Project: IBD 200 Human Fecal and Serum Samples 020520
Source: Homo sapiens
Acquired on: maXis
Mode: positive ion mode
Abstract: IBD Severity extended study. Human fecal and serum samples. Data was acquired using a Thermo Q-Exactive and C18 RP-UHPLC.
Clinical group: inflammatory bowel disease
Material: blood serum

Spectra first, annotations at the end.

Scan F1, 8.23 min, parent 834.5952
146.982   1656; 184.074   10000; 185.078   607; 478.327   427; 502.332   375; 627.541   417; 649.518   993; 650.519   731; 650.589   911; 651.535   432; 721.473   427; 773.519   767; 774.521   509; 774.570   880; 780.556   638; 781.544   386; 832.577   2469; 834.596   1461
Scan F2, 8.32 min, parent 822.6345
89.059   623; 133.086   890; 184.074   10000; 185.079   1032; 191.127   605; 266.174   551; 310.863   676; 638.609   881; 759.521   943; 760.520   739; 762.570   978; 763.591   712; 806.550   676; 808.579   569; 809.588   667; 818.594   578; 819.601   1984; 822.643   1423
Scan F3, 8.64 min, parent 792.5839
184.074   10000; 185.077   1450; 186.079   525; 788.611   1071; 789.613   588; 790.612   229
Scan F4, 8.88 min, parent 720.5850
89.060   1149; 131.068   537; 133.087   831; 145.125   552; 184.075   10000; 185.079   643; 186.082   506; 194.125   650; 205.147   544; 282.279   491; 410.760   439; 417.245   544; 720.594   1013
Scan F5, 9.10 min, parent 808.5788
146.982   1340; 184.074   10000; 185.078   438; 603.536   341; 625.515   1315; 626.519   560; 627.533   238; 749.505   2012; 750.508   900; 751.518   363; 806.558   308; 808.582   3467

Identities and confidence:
F1 (834.5952): The ion is C48H85NO8P+. Class: Glycerophospholipids.
Assigned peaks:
- 627.541: C41H71O4+
F2 (822.6345): Level 3: PC O-40:5 | C48H88NO7P | [M+H]+.
F3 (792.5839): [M+H]+ of PC O-38:6, C46H82NO7P (rule-based lipid annotation).
F4 (720.5850): Level 3: PC O-32:0 | C40H82NO7P | [M+H]+.
F5 (808.5788): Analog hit: PC 36:1 | [M+Na]+ | delta -2.0157 | -H2. Likely C44H84NO8P, observed as [M+Na]+. The formula is firmer than the structure.
Assigned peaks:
- 808.582: C44H84NNaO8P+ precursor
- 603.536: C37H72NaO4+
